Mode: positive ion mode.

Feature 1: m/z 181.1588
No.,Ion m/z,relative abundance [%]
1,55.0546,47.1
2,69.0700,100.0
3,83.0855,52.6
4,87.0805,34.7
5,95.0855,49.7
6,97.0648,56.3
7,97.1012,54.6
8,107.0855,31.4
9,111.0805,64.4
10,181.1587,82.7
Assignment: Composition C12H21O+; not identified further. RT = 5.6 min

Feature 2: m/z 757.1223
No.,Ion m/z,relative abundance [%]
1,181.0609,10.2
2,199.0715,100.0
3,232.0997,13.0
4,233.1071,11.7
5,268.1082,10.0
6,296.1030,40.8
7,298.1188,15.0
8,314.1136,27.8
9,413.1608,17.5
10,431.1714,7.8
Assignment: C32H32N6O8S4, seen as [M+H]+. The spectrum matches Verticillin D, CC(O)C12SSC3(C(=O)N1C)C(O)C1(C45c6ccccc6NC4N4C(=O)C6(C(C)O)SSC4(C(=O)N6C)C5O)c4ccccc4NC1N3C2=O (MSI level 2). No standard was run, so an isomer is possible. RT = 5.6 min

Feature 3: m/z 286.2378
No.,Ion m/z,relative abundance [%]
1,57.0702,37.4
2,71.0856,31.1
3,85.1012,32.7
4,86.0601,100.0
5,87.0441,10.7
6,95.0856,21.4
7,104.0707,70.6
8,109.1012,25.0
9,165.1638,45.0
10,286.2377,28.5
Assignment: Composition C16H32NO3+; not identified further. Likely class: Carboxylic acids and derivatives. RT = 5.7 min

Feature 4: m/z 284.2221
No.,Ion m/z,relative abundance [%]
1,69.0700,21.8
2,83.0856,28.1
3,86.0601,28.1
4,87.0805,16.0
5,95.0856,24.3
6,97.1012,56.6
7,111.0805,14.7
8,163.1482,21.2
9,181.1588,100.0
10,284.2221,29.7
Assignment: Fragments: 181.1588 C12H21O+, 97.1012 C7H13+, 95.0856 C7H11+, 86.0601 C4H8NO+, 83.0856 C6H11+, 69.0700 C5H9+. Composition C16H30NO3+; not identified further. RT = 5.7 min

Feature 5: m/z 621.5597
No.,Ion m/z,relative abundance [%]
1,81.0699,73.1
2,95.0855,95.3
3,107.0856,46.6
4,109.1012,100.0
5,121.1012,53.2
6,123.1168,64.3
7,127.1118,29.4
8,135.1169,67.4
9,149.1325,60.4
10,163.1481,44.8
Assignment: Fragments: 163.1481 C12H19+, 149.1325 C11H17+, 109.1012 C8H13+, 107.0856 C8H11+, 95.0855 C7H11+, 81.0699 C6H9+. Formula only (level 4): ion C43H73O2+; adduct uncertain. RT = 5.8 min

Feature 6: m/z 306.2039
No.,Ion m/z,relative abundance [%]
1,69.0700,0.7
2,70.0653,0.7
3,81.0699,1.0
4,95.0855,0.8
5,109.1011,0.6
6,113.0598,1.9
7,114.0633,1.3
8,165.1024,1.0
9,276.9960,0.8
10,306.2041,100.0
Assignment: Composition C16H29NNaO3+; not identified further. This ion alone may not settle the call. RT = 5.8 min

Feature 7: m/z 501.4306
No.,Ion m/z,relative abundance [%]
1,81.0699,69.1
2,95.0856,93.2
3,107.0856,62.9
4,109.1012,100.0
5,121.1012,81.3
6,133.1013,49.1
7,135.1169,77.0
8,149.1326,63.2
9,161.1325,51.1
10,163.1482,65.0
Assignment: Peaks explained: 109.1012 C8H13+, 95.0856 C7H11+. Level 3: related to the [M+H]+ ion of Uvaol, CC1CCC2(CO)CCC3(C)C(=CCC4C5(C)CCC(O)C(C)(C)C5CCC43C)C2C1C, with +C3H6O (+58.0419 Da). (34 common, 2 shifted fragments) That gives C33H56O3 ([M+H]+). The scaffold is a hypothesis. RT = 5.8 min

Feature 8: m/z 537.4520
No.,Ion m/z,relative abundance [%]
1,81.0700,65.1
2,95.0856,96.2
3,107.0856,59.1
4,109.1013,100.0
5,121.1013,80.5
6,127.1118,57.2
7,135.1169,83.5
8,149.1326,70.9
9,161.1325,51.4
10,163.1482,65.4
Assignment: Ion formula probably C33H61O5+. This ion alone may not settle the call. RT = 5.8 min

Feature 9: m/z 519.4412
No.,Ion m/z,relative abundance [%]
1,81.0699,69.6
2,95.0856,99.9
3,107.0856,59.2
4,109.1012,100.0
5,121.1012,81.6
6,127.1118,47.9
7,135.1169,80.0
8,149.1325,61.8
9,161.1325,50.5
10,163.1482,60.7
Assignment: Peaks explained: 149.1325 C11H17+, 109.1012 C8H13+, 95.0856 C7H11+, 81.0699 C6H9+. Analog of Panaxadiol (CC1(C)CCCC(C)(C2CCC3(C)C2C(O)CC2C4(C)CCC(O)C(C)(C)C4CCC23C)O1); mass difference +58.0419, +C3H6O. 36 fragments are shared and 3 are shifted. So [M+H]+ of C33H58O4. Treat the relationship as a lead only. RT = 5.8 min

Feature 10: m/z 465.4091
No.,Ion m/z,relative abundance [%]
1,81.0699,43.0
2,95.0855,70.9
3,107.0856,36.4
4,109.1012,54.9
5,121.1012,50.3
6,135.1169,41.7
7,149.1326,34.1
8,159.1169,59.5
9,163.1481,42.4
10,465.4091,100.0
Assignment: Ion formula probably C33H53O+. This ion alone may not settle the call. RT = 5.8 min

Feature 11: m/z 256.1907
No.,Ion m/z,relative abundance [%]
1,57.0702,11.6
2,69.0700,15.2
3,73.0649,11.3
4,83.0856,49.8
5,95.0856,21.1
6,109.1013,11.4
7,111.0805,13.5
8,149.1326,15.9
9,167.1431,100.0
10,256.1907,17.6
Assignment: Assigned ions: 167.1431 C11H19O+, 149.1326 C11H17+, 95.0856 C7H11+, 83.0856 C6H11+. Composition C14H26NO3+; not identified further. RT = 5.8 min

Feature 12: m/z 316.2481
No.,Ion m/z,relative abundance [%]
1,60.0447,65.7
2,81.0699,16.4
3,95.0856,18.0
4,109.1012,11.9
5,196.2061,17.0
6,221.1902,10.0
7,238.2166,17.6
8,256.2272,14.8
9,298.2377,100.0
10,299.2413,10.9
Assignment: Peaks explained: 298.2377 C17H32NO3+, 95.0856 C7H11+, 60.0447 C2H6NO+. Composition C17H34NO4+; not identified further. RT = 5.8 min

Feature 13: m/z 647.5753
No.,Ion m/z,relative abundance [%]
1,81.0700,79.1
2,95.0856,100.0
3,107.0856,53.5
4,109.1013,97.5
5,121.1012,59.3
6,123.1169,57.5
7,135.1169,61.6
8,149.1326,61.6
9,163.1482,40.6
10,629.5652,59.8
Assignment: Fragments: 109.1013 C8H13+, 95.0856 C7H11+. Formula only (level 4): ion C45H75O2+; adduct uncertain. RT = 5.8 min

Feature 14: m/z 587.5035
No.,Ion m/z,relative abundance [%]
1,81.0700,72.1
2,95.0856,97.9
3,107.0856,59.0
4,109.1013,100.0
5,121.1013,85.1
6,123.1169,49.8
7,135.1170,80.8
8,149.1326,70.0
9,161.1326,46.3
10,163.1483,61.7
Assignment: Assigned ions: 163.1483 C12H19+, 149.1326 C11H17+, 109.1013 C8H13+, 107.0856 C8H11+, 95.0856 C7H11+, 81.0700 C6H9+. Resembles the [M+H]+ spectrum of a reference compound (CC(=O)OC(C)(C)C1CCC(C)(C2CCC3(C)C2CCC2C4(C)CCC(O)C(C)(C)C4CCC23C)O1, m/z 503.4095); the precursor differs by +C6H12. (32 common, 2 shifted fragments) That gives C38H66O4 ([M+H]+). The formula is firmer than the structure. RT = 5.8 min

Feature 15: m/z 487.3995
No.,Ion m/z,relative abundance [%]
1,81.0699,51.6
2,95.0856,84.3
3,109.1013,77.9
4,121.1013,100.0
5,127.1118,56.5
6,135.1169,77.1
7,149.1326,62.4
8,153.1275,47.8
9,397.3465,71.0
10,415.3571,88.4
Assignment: Fragment formulas: 415.3571 C28H47O2+, 95.0856 C7H11+. C28H55O6+; most likely C28H54O6 as [M+H]+. No structure assigned. RT = 5.8 min

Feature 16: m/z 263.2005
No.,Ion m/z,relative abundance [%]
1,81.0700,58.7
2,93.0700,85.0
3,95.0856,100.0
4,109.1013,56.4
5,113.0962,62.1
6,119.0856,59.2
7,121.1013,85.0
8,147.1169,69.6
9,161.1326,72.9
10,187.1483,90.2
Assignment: Peaks explained: 187.1483 C14H19+, 161.1326 C12H17+, 119.0856 C9H11+, 113.0962 C7H13O+, 95.0856 C7H11+, 93.0700 C7H9+. Composition C17H27O2+; not identified further. RT = 5.9 min

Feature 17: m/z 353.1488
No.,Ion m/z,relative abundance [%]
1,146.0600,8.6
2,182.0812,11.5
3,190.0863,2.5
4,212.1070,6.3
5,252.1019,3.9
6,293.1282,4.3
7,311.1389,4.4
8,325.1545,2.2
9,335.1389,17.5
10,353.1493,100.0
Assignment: Fragment formulas: 335.1389 C20H19N2O3+, 212.1070 C14H14NO+, 182.0812 C9H12NO3+, 146.0600 C9H8NO+. C20H21N2O4+; most likely C20H20N2O4 as [M+H]+. No structure assigned. RT = 5.9 min.
Ranked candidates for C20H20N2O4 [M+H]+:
CC(=O)C1=C(O)C2C3C4C(=O)Nc5cccc(c54)CC3C(C)(C)N2C1=O (in silico) 0.13
something else 0.87

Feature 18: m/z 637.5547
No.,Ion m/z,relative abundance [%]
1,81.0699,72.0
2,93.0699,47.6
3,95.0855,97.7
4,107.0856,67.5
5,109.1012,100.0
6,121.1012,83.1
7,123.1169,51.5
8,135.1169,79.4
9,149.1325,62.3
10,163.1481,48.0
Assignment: Fragment formulas: 109.1012 C8H13+, 95.0855 C7H11+. Ion C43H73O3+; neutral C43H72O3, RDBE 8; structure open. RT = 5.9 min

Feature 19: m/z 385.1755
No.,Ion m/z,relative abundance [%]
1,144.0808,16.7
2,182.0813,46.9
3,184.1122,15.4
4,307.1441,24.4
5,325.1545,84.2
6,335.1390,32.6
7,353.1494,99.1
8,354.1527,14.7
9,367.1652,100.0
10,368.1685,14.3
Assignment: Main product ions: 367.1652 C21H23N2O4+, 353.1494 C20H21N2O4+. C21H25N2O5+; most likely C21H24N2O5 as [M+H]+. No structure assigned. RT = 5.9 min

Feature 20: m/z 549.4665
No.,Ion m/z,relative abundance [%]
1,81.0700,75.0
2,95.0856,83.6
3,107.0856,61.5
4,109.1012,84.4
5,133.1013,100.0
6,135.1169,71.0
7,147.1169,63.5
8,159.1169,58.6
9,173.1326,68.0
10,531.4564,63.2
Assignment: Assigned ions: 109.1012 C8H13+, 95.0856 C7H11+. Precursor ion composition C38H61O2+; no structure assigned. RT = 5.9 min

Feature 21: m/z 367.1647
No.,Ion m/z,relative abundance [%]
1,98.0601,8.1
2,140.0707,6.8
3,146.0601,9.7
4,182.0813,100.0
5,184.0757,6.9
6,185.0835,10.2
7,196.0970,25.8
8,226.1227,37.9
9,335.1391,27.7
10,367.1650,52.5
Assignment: Fragments: 226.1227 C15H16NO+, 182.0813 C9H12NO3+. C21H23N2O4+; most likely C21H22N2O4 as [M+H]+. No structure assigned. RT = 6.0 min.
Ranked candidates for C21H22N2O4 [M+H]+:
Speradine a, CC(=O)C1=C(O)C2C3C4C(=O)N(C)c5cccc(c54)CC3C(C)(C)N2C1=O 0.15
something else 0.85

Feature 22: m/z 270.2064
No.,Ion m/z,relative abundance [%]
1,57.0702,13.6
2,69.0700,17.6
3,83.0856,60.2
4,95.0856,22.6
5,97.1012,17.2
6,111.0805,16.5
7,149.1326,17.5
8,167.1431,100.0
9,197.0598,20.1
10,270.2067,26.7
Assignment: Fragments: 167.1431 C11H19O+, 95.0856 C7H11+, 83.0856 C6H11+, 69.0700 C5H9+. Composition C15H28NO3+; not identified further. RT = 6.0 min

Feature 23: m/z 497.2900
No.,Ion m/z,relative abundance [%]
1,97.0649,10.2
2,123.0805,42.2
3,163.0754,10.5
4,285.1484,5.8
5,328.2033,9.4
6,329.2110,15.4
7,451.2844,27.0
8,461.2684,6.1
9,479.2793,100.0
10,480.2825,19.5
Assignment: Assigned ions: 479.2793 C30H39O5+, 451.2844 C29H39O4+, 329.2110 C21H29O3+, 163.0754 C10H11O2+, 123.0805 C8H11O+, 97.0649 C6H9O+. Composition C30H41O6+; not identified further. RT = 6.0 min

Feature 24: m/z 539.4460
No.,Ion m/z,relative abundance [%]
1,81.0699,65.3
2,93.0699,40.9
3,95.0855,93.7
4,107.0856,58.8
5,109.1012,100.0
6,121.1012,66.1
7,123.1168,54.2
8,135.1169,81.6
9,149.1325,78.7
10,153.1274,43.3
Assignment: Peaks explained: 149.1325 C11H17+, 109.1012 C8H13+, 107.0856 C8H11+, 95.0855 C7H11+, 93.0699 C7H9+, 81.0699 C6H9+. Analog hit: a known compound | C=C(C)C1CCC2(COC(C)=O)CCC3(C)C(CCC4C5(C)CCC(=O)C(C)(C)C5CCC43C)C12 | [M+H]+ | delta +56.0626 | +C4H8. (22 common, 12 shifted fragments) Likely C36H58O3, observed as [M+H]+. Treat the relationship as a lead only. RT = 6.0 min

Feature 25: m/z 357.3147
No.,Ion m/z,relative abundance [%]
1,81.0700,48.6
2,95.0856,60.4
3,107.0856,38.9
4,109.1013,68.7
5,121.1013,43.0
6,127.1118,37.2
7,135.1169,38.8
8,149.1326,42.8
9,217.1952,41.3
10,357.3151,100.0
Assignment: Assigned ions: 149.1326 C11H17+, 109.1013 C8H13+, 95.0856 C7H11+, 81.0700 C6H9+. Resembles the [M+H-H2O]+ spectrum of 24(S)-hydroxycholesterol (CC(C)C(O)CCC(C)C1CCC2C3CC=C4CC(O)CCC4(C)C3CCC12C, m/z 385.3465); the precursor differs by -C2H4. (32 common, 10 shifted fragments) That gives C25H41O+. RT = 6.0 min

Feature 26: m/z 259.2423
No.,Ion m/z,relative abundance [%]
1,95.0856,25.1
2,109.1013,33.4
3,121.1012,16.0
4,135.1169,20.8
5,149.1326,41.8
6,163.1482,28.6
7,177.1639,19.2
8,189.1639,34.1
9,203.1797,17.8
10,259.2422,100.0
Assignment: Composition C19H31+; not identified further. RT = 6.0 min

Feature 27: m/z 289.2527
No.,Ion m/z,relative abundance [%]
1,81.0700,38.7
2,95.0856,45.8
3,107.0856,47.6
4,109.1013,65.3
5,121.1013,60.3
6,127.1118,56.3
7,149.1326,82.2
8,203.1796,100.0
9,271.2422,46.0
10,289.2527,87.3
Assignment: Composition C20H33O+; not identified further. RT = 6.0 min

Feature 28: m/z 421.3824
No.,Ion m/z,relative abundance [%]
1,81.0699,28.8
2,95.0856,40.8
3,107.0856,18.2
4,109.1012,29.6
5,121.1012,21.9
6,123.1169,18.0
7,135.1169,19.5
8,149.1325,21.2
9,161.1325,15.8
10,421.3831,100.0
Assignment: Fragments: 109.1012 C8H13+, 95.0856 C7H11+. Composition C31H49+; not identified further. RT = 6.0 min

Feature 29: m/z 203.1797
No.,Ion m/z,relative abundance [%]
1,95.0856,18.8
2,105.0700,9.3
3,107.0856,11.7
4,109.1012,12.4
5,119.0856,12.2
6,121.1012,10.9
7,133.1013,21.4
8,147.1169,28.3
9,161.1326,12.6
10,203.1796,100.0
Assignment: Composition C15H23+; not identified further. RT = 6.0 min

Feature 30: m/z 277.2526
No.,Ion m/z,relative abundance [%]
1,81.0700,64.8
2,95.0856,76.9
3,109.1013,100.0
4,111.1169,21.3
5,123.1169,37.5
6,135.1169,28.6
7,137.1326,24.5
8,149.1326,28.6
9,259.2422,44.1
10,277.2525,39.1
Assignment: Fragment formulas: 109.1013 C8H13+, 95.0856 C7H11+. Composition C19H33O+; not identified further. RT = 6.0 min

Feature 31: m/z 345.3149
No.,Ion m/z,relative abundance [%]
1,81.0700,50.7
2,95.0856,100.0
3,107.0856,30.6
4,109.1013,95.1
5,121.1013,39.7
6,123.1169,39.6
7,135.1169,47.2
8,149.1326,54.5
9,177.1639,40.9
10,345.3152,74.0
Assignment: Fragment formulas: 109.1013 C8H13+, 95.0856 C7H11+. Composition C24H41O+; not identified further. RT = 6.0 min

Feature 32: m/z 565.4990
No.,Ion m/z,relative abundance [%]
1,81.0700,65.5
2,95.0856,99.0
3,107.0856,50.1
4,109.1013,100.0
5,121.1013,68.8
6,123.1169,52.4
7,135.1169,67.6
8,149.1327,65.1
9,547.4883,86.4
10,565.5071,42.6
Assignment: Peaks explained: 547.4883 C39H63O+, 109.1013 C8H13+, 95.0856 C7H11+, 81.0700 C6H9+. Precursor ion composition C39H65O2+; no structure assigned. RT = 6.0 min

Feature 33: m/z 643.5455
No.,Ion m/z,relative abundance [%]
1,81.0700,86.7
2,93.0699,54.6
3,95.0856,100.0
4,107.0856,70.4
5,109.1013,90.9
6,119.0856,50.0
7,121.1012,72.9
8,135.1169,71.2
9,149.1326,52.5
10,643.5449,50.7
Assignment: Level 4: C45H71O2+. RT = 6.1 min

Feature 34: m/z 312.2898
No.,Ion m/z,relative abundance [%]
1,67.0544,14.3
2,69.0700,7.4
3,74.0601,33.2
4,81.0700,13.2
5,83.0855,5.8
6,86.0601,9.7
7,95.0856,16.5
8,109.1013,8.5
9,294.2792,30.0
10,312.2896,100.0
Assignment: Main product ions: 294.2792 C19H36NO+, 95.0856 C7H11+, 86.0601 C4H8NO+, 81.0700 C6H9+, 74.0601 C3H8NO+, 67.0544 C5H7+. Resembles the [M+H]+ spectrum of SPB 17:1;O2 (m/z 286.2741); the precursor differs by +C2H2. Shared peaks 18, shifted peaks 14. Likely C19H37NO2, observed as [M+H]+. The formula is firmer than the structure. RT = 6.1 min

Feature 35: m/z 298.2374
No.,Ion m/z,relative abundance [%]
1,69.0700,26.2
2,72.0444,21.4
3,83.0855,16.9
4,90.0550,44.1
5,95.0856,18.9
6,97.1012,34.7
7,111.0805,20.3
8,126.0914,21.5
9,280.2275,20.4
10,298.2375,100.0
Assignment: Fragment formulas: 97.1012 C7H13+, 90.0550 C3H8NO2+. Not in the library, but it fragments like a known compound (CCCCCCCCCCCCCC(=O)NCCC(=O)O) offset by -2.0157 = -H2. 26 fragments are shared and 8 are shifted. Likely C17H31NO3, observed as [M+H]+. The scaffold is a hypothesis. RT = 6.1 min

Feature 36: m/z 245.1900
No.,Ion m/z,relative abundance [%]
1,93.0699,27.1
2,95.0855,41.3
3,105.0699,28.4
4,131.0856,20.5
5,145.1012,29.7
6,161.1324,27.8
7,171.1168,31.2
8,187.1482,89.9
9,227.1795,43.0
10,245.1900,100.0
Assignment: Peaks explained: 227.1795 C17H23+, 187.1482 C14H19+. Composition C17H25O+; not identified further. RT = 6.1 min

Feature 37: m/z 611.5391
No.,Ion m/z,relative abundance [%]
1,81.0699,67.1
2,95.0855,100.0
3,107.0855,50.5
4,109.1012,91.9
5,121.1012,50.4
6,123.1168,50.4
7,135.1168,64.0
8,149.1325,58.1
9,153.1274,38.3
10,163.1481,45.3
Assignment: Ion formula probably C41H71O3+. This ion alone may not settle the call. RT = 6.2 min

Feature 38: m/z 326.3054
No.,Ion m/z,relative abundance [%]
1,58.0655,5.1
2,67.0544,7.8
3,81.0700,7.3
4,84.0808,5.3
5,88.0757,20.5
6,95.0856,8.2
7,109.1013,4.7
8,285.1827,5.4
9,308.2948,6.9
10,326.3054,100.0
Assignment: Fragment formulas: 95.0856 C7H11+, 88.0757 C4H10NO+. C20H40NO2+; most likely C20H39NO2 as [M+H]+. No structure assigned. RT = 6.2 min

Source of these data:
Sample origin: Alternaria
Instrument: Q Exactive
Run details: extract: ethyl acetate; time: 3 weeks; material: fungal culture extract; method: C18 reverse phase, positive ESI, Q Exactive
Data set: Chemical and Genetic Fungal Diversity
Tags: LCMS, ALTERNARIA
